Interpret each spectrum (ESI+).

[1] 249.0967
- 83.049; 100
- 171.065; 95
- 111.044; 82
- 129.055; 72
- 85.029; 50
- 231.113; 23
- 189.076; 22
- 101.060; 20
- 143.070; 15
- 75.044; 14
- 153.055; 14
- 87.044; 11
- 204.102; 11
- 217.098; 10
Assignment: C10H17O7+; most likely C10H16O7 as [M+H]+. No structure assigned. RT 3.1 min.

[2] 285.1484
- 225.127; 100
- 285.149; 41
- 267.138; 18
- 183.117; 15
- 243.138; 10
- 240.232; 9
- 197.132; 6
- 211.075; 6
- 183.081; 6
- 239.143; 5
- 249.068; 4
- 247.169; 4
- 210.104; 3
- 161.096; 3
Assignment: The ion is C18H21O3+. RT 8.5 min.

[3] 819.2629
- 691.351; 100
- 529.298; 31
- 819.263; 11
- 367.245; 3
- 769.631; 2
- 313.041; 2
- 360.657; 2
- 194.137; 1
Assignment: No annotation. RT 8.9 min.

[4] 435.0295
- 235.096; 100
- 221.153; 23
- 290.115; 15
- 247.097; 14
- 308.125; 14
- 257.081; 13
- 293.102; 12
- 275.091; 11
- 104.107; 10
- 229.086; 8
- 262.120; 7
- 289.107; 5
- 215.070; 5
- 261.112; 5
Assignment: Unknown. RT 8.7 min.

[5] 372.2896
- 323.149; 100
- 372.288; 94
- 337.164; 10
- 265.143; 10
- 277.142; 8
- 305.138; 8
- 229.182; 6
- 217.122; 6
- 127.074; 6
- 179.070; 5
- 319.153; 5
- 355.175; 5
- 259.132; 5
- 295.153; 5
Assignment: No confident match or formula. RT 7.5 min.

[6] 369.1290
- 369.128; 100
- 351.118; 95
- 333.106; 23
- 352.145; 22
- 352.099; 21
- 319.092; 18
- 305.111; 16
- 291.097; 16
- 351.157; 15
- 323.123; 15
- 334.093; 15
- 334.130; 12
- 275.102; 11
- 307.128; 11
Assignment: The ion is C16H21N2O8+. RT 2.0 min.

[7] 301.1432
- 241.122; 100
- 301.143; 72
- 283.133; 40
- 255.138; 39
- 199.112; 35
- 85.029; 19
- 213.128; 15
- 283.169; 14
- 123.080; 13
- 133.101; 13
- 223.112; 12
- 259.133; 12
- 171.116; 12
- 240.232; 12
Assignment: The ion is C18H21O4+. RT 8.8 min.

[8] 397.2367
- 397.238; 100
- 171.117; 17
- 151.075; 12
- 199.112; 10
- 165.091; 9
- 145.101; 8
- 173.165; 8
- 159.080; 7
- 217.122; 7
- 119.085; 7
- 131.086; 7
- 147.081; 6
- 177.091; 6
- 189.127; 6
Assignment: The ion is C25H33O4+. Likely class: Prenol lipids. RT 7.1 min.

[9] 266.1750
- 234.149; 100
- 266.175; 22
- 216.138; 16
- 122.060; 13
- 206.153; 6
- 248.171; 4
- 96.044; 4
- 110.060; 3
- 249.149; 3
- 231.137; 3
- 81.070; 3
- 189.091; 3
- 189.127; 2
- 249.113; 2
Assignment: The ion is C15H24NO3+. RT 8.8 min.

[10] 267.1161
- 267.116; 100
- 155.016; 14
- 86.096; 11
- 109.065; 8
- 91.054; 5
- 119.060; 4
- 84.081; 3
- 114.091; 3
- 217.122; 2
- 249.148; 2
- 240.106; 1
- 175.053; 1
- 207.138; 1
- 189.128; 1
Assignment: C13H19N2O2S+; most likely C13H18N2O2S as [M+H]+. No structure assigned. RT 7.9 min.
Candidates for C13H18N2O2S [M+H]+, with the chance of each: 0.13 Cc1ccc(S(=O)(=O)N=CN2CCCCC2)cc1; 0.87 not listed

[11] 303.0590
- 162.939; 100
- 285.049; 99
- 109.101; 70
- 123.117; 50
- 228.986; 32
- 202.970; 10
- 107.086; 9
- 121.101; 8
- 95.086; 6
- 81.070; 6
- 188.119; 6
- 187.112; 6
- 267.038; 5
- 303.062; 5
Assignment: C13H20BrO3+; most likely C13H19BrO3 as [M+H]+. No structure assigned. RT 6.5 min.

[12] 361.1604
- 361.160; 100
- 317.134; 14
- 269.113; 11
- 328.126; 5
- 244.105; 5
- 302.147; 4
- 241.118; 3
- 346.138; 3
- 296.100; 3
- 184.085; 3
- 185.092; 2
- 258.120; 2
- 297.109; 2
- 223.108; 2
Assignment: C15H25N2O8+; most likely C15H24N2O8 as [M+H]+. No structure assigned. RT 1.0 min.
Candidates for C15H24N2O8 [M+H]+, with the chance of each: 0.06 COC1=C(NC(C(=O)O)C(C)O)CC(O)(CO)CC1=NC=C(O)CO (in silico); 0.04 COC1=C(NCC(C)=O)CC(O)(CO)C(O)C1=NC(C(=O)O)C(C)O; 0.90 not listed

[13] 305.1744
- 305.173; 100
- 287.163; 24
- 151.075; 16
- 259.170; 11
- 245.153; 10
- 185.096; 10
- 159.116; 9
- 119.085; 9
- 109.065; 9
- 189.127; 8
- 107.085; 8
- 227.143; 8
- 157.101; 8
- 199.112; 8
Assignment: Not annotated. RT 8.2 min.

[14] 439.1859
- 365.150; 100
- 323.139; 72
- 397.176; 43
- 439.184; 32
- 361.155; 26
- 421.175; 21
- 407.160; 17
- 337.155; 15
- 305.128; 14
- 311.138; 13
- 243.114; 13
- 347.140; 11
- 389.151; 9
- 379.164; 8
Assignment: C24H27N2O6+; most likely C24H26N2O6 as [M+H]+. No structure assigned. RT 8.3 min.

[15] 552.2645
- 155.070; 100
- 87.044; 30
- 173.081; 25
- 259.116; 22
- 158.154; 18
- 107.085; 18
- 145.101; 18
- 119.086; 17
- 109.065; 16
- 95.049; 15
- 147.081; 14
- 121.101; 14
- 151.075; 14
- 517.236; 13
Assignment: The ion is C24H42NO13+. RT 8.0 min.

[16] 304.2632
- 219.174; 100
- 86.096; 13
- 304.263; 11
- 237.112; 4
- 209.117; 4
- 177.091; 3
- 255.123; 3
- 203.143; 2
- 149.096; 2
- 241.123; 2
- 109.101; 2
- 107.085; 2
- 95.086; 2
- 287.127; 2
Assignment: C20H34NO+; most likely C20H33NO as [M+H]+. No structure assigned. RT 7.6 min.
Candidates for C20H33NO [M+H]+, with the chance of each: 0.22 2,6-ditert-butyl-4-(piperidin-1-ylmethyl)phenol, CC(C)(C)c1cc(CN2CCCCC2)cc(C(C)(C)C)c1O; 0.78 not listed

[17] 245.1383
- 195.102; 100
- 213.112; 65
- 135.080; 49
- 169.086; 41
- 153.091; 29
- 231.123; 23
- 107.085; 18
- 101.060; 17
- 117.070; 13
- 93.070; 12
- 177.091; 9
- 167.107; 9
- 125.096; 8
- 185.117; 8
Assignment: C12H21O5+; most likely C12H20O5 as [M+H]+. No structure assigned. RT 7.5 min.

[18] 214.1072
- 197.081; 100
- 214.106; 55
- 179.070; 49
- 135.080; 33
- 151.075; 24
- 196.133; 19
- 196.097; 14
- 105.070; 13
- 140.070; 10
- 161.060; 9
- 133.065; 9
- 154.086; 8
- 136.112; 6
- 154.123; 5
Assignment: The ion is C10H16NO4+. RT 1.8 min.

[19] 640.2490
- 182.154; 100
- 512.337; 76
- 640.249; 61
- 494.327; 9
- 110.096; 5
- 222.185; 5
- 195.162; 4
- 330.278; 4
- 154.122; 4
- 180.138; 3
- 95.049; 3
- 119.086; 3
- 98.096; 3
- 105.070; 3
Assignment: Unassigned. RT 7.5 min.

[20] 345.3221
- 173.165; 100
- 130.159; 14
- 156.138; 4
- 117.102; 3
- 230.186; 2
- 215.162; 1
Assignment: The ion is C18H41N4O2+. RT 7.1 min.

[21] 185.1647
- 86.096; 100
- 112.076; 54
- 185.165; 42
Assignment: The ion is C10H21N2O+. RT 6.6 min.

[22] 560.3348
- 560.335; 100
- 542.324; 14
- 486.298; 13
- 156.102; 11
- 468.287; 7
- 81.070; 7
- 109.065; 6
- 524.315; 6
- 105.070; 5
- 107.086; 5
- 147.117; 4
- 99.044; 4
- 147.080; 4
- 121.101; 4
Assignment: Best formula C28H50NO8P as [M+H]+; not identified further. RT 7.3 min.

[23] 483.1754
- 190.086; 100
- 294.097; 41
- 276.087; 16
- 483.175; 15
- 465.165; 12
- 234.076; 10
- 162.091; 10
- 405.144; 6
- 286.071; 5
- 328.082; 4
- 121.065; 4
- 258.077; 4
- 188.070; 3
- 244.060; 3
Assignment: C25H27N2O8+; most likely C25H26N2O8 as [M+H]+. No structure assigned. RT 6.3 min.

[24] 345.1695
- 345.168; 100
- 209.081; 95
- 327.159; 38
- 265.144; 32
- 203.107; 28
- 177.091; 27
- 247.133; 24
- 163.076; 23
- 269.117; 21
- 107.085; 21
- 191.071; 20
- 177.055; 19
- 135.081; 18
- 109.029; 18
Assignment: The ion is C20H25O5+. RT 8.7 min.

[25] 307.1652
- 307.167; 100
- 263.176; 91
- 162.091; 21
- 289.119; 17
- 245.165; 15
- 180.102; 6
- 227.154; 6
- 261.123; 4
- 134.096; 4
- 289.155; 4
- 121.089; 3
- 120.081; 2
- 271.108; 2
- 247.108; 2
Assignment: Ion formula probably C16H23N2O4+. Another ion of the same compound would help confirm this. RT 1.1 min.

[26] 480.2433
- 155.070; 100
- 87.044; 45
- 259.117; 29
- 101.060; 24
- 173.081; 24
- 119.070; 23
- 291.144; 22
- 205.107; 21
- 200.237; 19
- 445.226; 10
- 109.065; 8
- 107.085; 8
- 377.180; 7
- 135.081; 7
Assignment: C21H38NO11+; most likely C21H34O11 as [M+NH4]+. No structure assigned. RT 8.4 min.

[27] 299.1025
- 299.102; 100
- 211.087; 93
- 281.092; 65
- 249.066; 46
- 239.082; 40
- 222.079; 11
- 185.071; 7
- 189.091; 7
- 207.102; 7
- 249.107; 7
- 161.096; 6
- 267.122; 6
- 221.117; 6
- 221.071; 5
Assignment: C16H15N2O4+; most likely C16H14N2O4 as [M+H]+. No structure assigned. RT 7.5 min.
Candidates for C16H14N2O4 [M+H]+, with the chance of each: 0.15 COC(=O)C(O)CC(=O)c1nccc2c1[nH]c1ccccc12 (in silico); 0.85 not listed

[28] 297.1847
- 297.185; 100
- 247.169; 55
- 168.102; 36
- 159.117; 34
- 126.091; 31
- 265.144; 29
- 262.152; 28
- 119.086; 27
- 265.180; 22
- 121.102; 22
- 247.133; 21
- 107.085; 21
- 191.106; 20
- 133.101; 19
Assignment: The ion is C20H25O2+. RT 9.0 min.

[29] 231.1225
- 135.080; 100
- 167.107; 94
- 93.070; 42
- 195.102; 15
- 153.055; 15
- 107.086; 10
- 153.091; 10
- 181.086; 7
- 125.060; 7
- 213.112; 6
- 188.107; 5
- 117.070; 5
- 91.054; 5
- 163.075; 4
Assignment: C11H19O5+; most likely C11H18O5 as [M+H]+. No structure assigned. RT 4.8 min.

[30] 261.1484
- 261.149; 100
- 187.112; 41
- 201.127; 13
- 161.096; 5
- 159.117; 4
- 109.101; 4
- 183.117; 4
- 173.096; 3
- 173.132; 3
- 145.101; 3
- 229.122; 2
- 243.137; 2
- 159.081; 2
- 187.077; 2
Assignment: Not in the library, but it fragments like Leucodin (CC1=C2C(=O)CC(C)=C2C2OC(=O)C(C)C2CC1) offset by +14.0157 = +CH2. Formula C16H20O3, [M+H]+. The formula is firmer than the structure. RT 8.5 min.

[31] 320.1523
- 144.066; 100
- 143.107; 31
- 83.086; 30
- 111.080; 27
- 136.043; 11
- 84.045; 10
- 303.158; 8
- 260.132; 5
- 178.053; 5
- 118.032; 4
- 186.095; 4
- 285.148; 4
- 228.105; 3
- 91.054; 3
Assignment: C14H26NO5S+; most likely C14H25NO5S as [M+H]+. No structure assigned. RT 7.3 min.

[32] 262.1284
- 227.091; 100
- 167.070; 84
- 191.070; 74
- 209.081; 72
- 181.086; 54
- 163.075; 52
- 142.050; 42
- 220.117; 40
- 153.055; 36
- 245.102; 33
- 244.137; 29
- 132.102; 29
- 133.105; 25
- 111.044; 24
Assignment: The ion is C11H20NO6+. RT 1.9 min.

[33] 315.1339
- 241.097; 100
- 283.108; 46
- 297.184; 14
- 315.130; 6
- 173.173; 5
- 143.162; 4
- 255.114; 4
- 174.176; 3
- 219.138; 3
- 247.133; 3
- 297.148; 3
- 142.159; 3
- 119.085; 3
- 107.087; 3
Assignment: C17H19N2O4+; most likely C17H18N2O4 as [M+H]+. No structure assigned. RT 9.0 min.

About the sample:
Source given for the study: Ocean Environmental Samples
MS platform: Q Exactive
Method: Q Exactive LC-MS
Study: 220420 PlumesBlooms EnvMetabOrbi
